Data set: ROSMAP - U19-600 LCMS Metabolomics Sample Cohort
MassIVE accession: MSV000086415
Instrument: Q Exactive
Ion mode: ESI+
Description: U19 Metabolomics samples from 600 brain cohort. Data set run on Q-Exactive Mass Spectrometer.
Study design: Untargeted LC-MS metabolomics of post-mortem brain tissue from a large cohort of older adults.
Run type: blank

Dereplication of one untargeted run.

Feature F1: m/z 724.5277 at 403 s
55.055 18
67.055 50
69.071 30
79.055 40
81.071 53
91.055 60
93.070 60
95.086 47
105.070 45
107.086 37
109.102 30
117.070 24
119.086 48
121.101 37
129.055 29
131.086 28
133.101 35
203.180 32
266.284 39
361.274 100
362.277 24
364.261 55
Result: Ion formula C41H75NO7P+; adduct and structure open.
Peaks: 55.055: C4H7+; 67.055: C5H7+; 69.071: C5H9+; 79.055: C6H7+; 81.071: C6H9+; 91.055: C7H7+; 93.070: C7H9+; 95.086: C7H11+; 105.070: C8H9+; 107.086: C8H11+; 109.102: C8H13+; 117.070: C9H9+; 119.086: C9H11+; 121.101: C9H13+; 129.055: C6H9O3+; 131.086: C10H11+; 133.101: C10H13+; 203.180: C15H23+; 266.284: C18H36N+; 361.274: C23H37O3+; 364.261: C18H39NO4P+

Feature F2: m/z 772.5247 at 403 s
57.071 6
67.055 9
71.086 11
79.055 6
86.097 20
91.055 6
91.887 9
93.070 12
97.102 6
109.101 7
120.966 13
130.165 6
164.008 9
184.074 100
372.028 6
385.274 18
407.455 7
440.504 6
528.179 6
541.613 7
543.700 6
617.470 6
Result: Ion formula C43H76NNaO7P+; adduct and structure open. This ion alone may not settle the call.
Peaks: 57.071: C4H9+; 67.055: C5H7+; 71.086: C5H11+; 79.055: C6H7+; 86.097: C5H12N+; 91.055: C7H7+; 93.070: C7H9+; 97.102: C7H13+; 109.101: C8H13+; 164.008: C2H8NNaO4P+; 385.274: C25H37O3+

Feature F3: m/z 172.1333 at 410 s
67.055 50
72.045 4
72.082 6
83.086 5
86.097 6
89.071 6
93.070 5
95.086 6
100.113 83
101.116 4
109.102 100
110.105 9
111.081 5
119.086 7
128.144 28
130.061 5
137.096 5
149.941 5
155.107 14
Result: Ion formula C9H18NO2+; adduct and structure open.
Peaks: 67.055: C5H7+; 83.086: C6H11+ (loss of C3H7NO2); 93.070: C7H9+ (loss of C2H9NO2); 95.086: C7H11+ (loss of C2H7NO2); 109.102: C8H13+ (loss of CH5NO2); 111.081: C7H11O+ (loss of C2H7NO); 119.086: C9H11+ (loss of 2 H2O + NH3); 137.096: C9H13O+ (loss of H2O + NH3); 155.107: C9H15O2+ (loss of NH3)

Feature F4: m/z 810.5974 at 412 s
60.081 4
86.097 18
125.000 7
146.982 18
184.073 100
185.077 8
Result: Ion C46H85NO8P+, likely [M+H]+ of C46H84NO8P; structure open. Likely class: Glycerophospholipids.
Peaks: 60.081: C3H10N+; 86.097: C5H12N+; 125.000: C2H6O4P+; 184.073: C5H15NO4P+

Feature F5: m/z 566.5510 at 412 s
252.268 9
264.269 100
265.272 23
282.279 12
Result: Head-group and chain ions give ceramide: Cer 18:1;O2/18:0, C36H71NO3, [M+H]+.
Peaks: 264.269: C18H34N+; 282.279: C18H36NO+

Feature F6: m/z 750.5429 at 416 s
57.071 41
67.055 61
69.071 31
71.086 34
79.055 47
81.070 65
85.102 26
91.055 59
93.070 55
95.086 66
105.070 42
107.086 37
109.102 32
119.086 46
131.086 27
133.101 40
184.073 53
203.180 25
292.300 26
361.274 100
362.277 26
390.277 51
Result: Ion formula C43H77NO7P+; adduct and structure open.
Peaks: 57.071: C4H9+; 67.055: C5H7+; 69.071: C5H9+; 71.086: C5H11+; 79.055: C6H7+; 81.070: C6H9+; 85.102: C6H13+; 91.055: C7H7+; 93.070: C7H9+; 95.086: C7H11+; 105.070: C8H9+; 107.086: C8H11+; 109.102: C8H13+; 119.086: C9H11+; 131.086: C10H11+; 133.101: C10H13+; 184.073: C5H15NO4P+; 203.180: C15H23+; 292.300: C20H38N+; 361.274: C23H37O3+; 390.277: C20H41NO4P+

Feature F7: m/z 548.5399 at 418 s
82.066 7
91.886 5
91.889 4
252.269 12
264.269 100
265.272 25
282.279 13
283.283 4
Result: Level 3: Cer 18:1;O2/18:0 | C36H71NO3 | [M+H-H2O]+.
Peaks: 82.066: C5H8N+; 252.269: C17H34N+; 264.269: C18H34N+; 282.279: C18H36NO+

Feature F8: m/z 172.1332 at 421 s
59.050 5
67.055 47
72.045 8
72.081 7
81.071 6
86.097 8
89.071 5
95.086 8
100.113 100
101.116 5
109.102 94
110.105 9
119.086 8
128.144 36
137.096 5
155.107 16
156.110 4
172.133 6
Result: Ion formula C9H18NO2+; adduct and structure open.
Peaks: 59.050: C3H7O+; 67.055: C5H7+; 81.071: C6H9+ (loss of C3H9NO2); 95.086: C7H11+ (loss of C2H7NO2); 109.102: C8H13+ (loss of CH5NO2); 119.086: C9H11+ (loss of 2 H2O + NH3); 137.096: C9H13O+ (loss of H2O + NH3); 155.107: C9H15O2+ (loss of NH3); 172.133: C9H18NO2+ (precursor)
